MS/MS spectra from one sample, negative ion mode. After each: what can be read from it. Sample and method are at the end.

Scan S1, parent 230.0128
150.056 = 100 "C8H8NO2- (SO3 lost)"
230.013 = 31 "C8H8NO5S- precursor"
107.038 = 5
79.957 = 2
Annotation: C8H9NO5S, seen as [M-H]-; assigned to Paracetamol sulfate, CC(=O)Nc1ccc(OS(=O)(=O)O)cc1. Confidence 0.96.
Ranked candidates for C8H9NO5S [M-H]-: 96% Paracetamol sulfate, CC(=O)Nc1ccc(OS(=O)(=O)O)cc1 | 4% something else

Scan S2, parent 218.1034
88.040 = 100 "C3H6NO2-"
146.082 = 60 "C6H12NO3- (C3H4O2 lost)"
218.103 = 20 "C9H16NO5- precursor"
71.050 = 13 "C4H7O-"
71.013 = 11 "C3H3O2-"
70.898 = 3
Annotation: Putatively pantothenic acid (C9H17NO5, [M-H]-): CC(C)(CO)C(O)C(=O)NCCC(=O)O. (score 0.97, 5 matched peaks).

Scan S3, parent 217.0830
128.035 = 100 "C5H6NO3- (C3H7NO2 lost)"
88.040 = 75 "C3H6NO2-"
89.024 = 51 "C3H5O3-"
96.969 = 15
199.072 = 12 "C8H11N2O4- (H2O lost)"
155.082 = 10 "C7H11N2O2- (CH2O3 lost)"
78.959 = 8
181.062 = 8 "C8H9N2O3- (2 H2O lost)"
96.960 = 5
116.072 = 4
82.030 = 3
Annotation: The ion is C8H13N2O5-. Confidence 1.00.

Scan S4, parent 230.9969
151.040 = 100 "C8H7O3- (SO3 lost)"
230.997 = 12 "C8H7O6S- precursor"
136.016 = 7
92.026 = 5
Annotation: C8H7O6S-; most likely C8H8O6S as [M-H]-. No structure assigned. Confidence 1.00.
Ranked candidates for C8H8O6S [M-H]-: 49% methyl-4-hydroxybenzoate O-sulfate, COC(=O)c1ccc(OS(=O)(=O)O)cc1 | 4% Vanillin-4-sulfate, COc1cc(C=O)ccc1OS(=O)(=O)O | 3% COC(=O)c1cccc(OS(=O)(=O)O)c1 (in silico) | 44% something else

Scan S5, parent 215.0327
96.969 = 100 "H2O4P-"
125.873 = 93
78.959 = 80 "O3P-"
69.933 = 60
145.061 = 27
89.024 = 19 "C3H5O3-"
200.817 = 18
Annotation: C5H12O7P-; most likely C5H13O7P as [M-H]-. No structure assigned. Confidence 0.97.
Ranked candidates for C5H13O7P [M-H]-: 41% 2-C-Methylerythritol 4-phosphate, CC(O)(CO)C(O)COP(=O)(O)O | 7% [(2S,3R)-3,4-dihydroxy-2-methoxybutyl] dihydrogen phosphate, COC(COP(=O)(O)O)C(O)CO | 5% 1-hydroxy-pentane-3,4-diol-5-phosphate, O=P(O)(O)OCC(O)C(O)CCO | 47% something else

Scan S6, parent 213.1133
151.113 = 100 "C10H15O- (CH2O3 lost)"
213.113 = 53 "C11H17O4- precursor"
133.066 = 38 "C9H9O- (C2H8O3 lost)"
69.932 = 12
61.988 = 3
79.957 = 3
97.066 = 2
169.123 = 2
195.103 = 2
120.898 = 2
92.905 = 2
Annotation: C11H17O4-; most likely C11H18O4 as [M-H]-. No structure assigned. Confidence 0.98.

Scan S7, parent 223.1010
96.960 = 100 "HO4S-"
223.101 = 79 "C9H19O4S- precursor"
61.988 = 4
79.957 = 3
167.960 = 2
Annotation: C9H19O4S-; most likely C9H20O4S as [M-H]-. No structure assigned. Likely class: Organic sulfuric acids and derivatives. Confidence 0.99.
Ranked candidates for C9H20O4S [M-H]-: 11% Monononyl sulfate, CCCCCCCCCOS(=O)(=O)O | 3% 7-methyloctyl hydrogen sulfate, CC(C)CCCCCCOS(=O)(=O)O | 3% 3-methyloctyl hydrogen sulfate, CCCCCC(C)CCOS(=O)(=O)O | 83% something else

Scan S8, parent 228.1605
228.160 = 100 "C12H22NO3- precursor"
211.134 = 43 "C12H19O3- (NH3 lost)"
167.144 = 30 "C11H19O- (CH3NO2 lost)"
70.964 = 5
61.988 = 4
210.150 = 3 "C12H20NO2- (H2O lost)"
119.162 = 3
122.139 = 2
117.073 = 2
75.924 = 2
99.858 = 2
Annotation: C12H22NO3-; most likely C12H23NO3 as [M-H]-. No structure assigned. Confidence 0.97.
Ranked candidates for C12H23NO3 [M-H]-: 12% 12-amino-12-oxododecanoic acid, NC(=O)CCCCCCCCCCC(=O)O (in silico) | 88% something else

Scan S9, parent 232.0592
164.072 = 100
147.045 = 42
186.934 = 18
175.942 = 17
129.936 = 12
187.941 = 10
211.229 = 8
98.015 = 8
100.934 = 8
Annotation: No annotation.

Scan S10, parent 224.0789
224.079 = 100 "C8H10N5O3- precursor"
150.042 = 39 "C5H4N5O- (C3H6O2 lost)"
92.025 = 25 "C4H2N3-"
119.036 = 18 "C5H3N4-"
162.042 = 15 "C6H4N5O- (C2H6O2 lost)"
120.020 = 15
133.016 = 13
61.988 = 13
149.034 = 13 "C5H3N5O-•"
106.028 = 7 "C4H2N4-•"
108.020 = 6 "C4H2N3O-"
182.057 = 6 "C7H8N3O3- (CH2N2 lost)"
135.031 = 6 "C5H3N4O- (C3H7NO2 lost)"
104.928 = 5
178.834 = 4
66.009 = 4
107.036 = 3 "C4H3N4-"
65.014 = 2 "C3HN2-"
143.865 = 2
126.031 = 1 "C4H4N3O2- (C4H6N2O lost)"
141.868 = 1
123.947 = 1
108.097 = 1
67.030 = 1 "C3H3N2-"
66.067 = 1
149.074 = 1
203.016 = 1
95.943 = 1
Annotation: Acyclovir, C8H11N5O3, [M-H]-, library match (level 2). SMILES Nc1nc2c(ncn2COCCO)c(=O)[nH]1 A positional isomer or stereoisomer could give the same spectrum. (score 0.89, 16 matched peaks).

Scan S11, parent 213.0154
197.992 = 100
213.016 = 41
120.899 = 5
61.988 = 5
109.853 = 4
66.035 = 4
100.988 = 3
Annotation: C7H5N2O6-; most likely C7H6N2O6 as [M-H]-. No structure assigned. Confidence 0.94.
Ranked candidates for C7H6N2O6 [M-H]-: 15% 2-Methoxy-4,6-dinitrophenol, COc1cc([N+](=O)[O-])cc([N+](=O)[O-])c1O | 7% 3,5-dinitroguaiacol, COc1c(O)cc([N+](=O)[O-])cc1[N+](=O)[O-] | 4% COc1cc([N+](=O)[O-])c(O)cc1[N+](=O)[O-] (in silico) | 74% something else

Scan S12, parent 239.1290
195.139 = 100 "C12H19O2- (CO2 lost)"
154.064 = 35 "C8H10O3-•"
167.144 = 11 "C11H19O- (C2O3 lost)"
183.914 = 11
96.960 = 10
59.013 = 9 "C2H3O2-"
139.040 = 9 "C7H7O3-"
69.960 = 8
76.970 = 7
101.061 = 7 "C5H9O2-"
239.129 = 6 "C13H19O4- precursor"
79.957 = 6
111.082 = 6 "C7H11O-"
181.898 = 6
182.058 = 5
109.066 = 3
179.107 = 2
Annotation: C13H19O4-; most likely C13H20O4 as [M-H]-. No structure assigned. Confidence 0.96.
Ranked candidates for C13H20O4 [M-H]-: 7% CC(C)CC(=O)C1=C(O)C(CC(C)C)OC1=O | 7% CC(C)(C)C(=O)C1(O)OC(=O)C=C1C(C)(C)C (in silico) | 86% something else

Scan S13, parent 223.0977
179.108 = 100 "C11H15O2- (CO2 lost)"
96.960 = 92
223.097 = 11 "C12H15O4- precursor"
205.086 = 8 "C12H13O3- (H2O lost)"
61.988 = 4
104.975 = 3
176.895 = 3
161.998 = 3
161.983 = 3
Annotation: C12H15O4-; most likely C12H16O4 as [M-H]-. No structure assigned. Confidence 0.97.
Ranked candidates for C12H16O4 [M-H]-: 15% Olivetolcarboxylic acid, CCCCCc1cc(O)cc(O)c1C(=O)O | 85% something else

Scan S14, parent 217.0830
101.072 = 100 "C4H9N2O-"
84.045 = 58 "C4H6NO-"
217.083 = 56 "C8H13N2O5- precursor"
128.035 = 47 "C5H6NO3- (C3H7NO2 lost)"
199.073 = 37 "C8H11N2O4- (H2O lost)"
61.988 = 24
127.051 = 24 "C5H7N2O2- (C3H6O3 lost)"
155.083 = 24 "C7H11N2O2- (CH2O3 lost)"
88.040 = 23 "C3H6NO2-"
78.959 = 20
111.056 = 17 "C5H7N2O-"
124.891 = 17
173.093 = 16 "C7H13N2O3- (CO2 lost)"
127.870 = 16
83.061 = 13 "C4H7N2-"
96.969 = 13
96.960 = 7
69.952 = 6
82.030 = 5 "C4H4NO-"
188.894 = 4
145.061 = 4
129.067 = 3
71.013 = 3
53.941 = 2
58.890 = 2
Annotation: The ion is C8H13N2O5-. Likely class: Carboxylic acids and derivatives. Confidence 0.93.

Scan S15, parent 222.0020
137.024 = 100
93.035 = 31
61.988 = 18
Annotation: No confident match or formula.

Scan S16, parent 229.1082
229.109 = 100 "C11H17O5- precursor"
211.098 = 68 "C11H15O4- (H2O lost)"
99.008 = 44 "C4H3O3-"
185.117 = 27 "C10H17O3- (CO2 lost)"
193.087 = 16 "C11H13O3- (2 H2O lost)"
167.107 = 14 "C10H15O2- (CH2O3 lost)"
183.139 = 12
181.897 = 10
111.081 = 9 "C7H11O-"
71.050 = 9 "C4H7O-"
57.034 = 8 "C3H5O-"
108.980 = 7
64.047 = 7
84.876 = 6
Annotation: C11H17O5-; most likely C11H18O5 as [M-H]-. No structure assigned. Confidence 0.97.
Ranked candidates for C11H18O5 [M-H]-: 19% 4-oxoundecanedioic acid, O=C(O)CCCCCCC(=O)CCC(=O)O (in silico) | 81% something else

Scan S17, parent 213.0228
133.066 = 100 "C9H9O- (SO3 lost)"
213.023 = 44 "C9H9O4S- precursor"
79.957 = 19
80.965 = 2
Annotation: C9H9O4S-; most likely C9H10O4S as [M-H]-. No structure assigned. Confidence 1.00.
Ranked candidates for C9H10O4S [M-H]-: 13% (4-prop-1-enylphenyl) hydrogen sulfate, CC=Cc1ccc(OS(=O)(=O)O)cc1 (in silico) | 87% something else

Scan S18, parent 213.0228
133.066 = 100 "C9H9O- (SO3 lost)"
213.023 = 27 "C9H9O4S- precursor"
79.957 = 14
Annotation: C9H9O4S-; most likely C9H10O4S as [M-H]-. No structure assigned. Confidence 1.00.
Ranked candidates for C9H10O4S [M-H]-: 13% (4-prop-1-enylphenyl) hydrogen sulfate, CC=Cc1ccc(OS(=O)(=O)O)cc1 (in silico) | 87% something else

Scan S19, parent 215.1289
215.129 = 100 "C11H19O4- precursor"
197.118 = 79 "C11H17O3- (H2O lost)"
153.128 = 60 "C10H17O- (CH2O3 lost)"
125.873 = 15
122.894 = 15
61.988 = 14
159.937 = 11
198.121 = 10
186.897 = 8
154.132 = 6
69.002 = 3
168.887 = 2
124.891 = 2
Annotation: The ion is C11H19O4-. Confidence 1.00.

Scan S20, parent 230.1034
74.024 = 100 "C2H4NO2- glycinate"
230.103 = 53 "C10H16NO5- precursor"
111.081 = 36 "C7H11O-"
150.056 = 21
212.092 = 8 "C10H14NO4- (H2O lost)"
168.103 = 5 "C9H14NO2- (CH2O3 lost)"
83.050 = 4 "C5H7O-"
181.898 = 3
Annotation: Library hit: Suberyl glycine; C10H17NO5; [M-H]-; O=C(O)CCCCCCC(=O)NCC(=O)O. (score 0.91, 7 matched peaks).

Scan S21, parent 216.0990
173.093 = 100 "C7H13N2O3- (HNCO lost)"
131.083 = 88 "C5H11N2O2- (C3H3NO2 lost)"
129.103 = 10 "C6H13N2O- (C2HNO3 lost)"
159.937 = 10
61.988 = 6
58.029 = 3 "C2H4NO-"
216.098 = 3 "C8H14N3O4- precursor"
96.960 = 2
Annotation: Putatively Acetylcitrulline (C8H15N3O4, [M-H]-): OC(=O)C(CCCNC(N)=O)NC(C)=O No standard was run, so an isomer is possible. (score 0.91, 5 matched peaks).

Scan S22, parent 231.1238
151.040 = 100 "C8H7O3- (C3H12O2 lost)"
171.102 = 80 "C9H15O3- (C2H4O2 lost)"
231.123 = 31 "C11H19O5- precursor"
169.123 = 26 "C10H17O2- (CH2O3 lost)"
59.013 = 23 "C2H3O2-"
213.114 = 7
99.926 = 6
175.942 = 6
187.941 = 6
129.936 = 6
186.934 = 5
100.934 = 5
Annotation: The ion is C11H19O5-. Confidence 1.00.
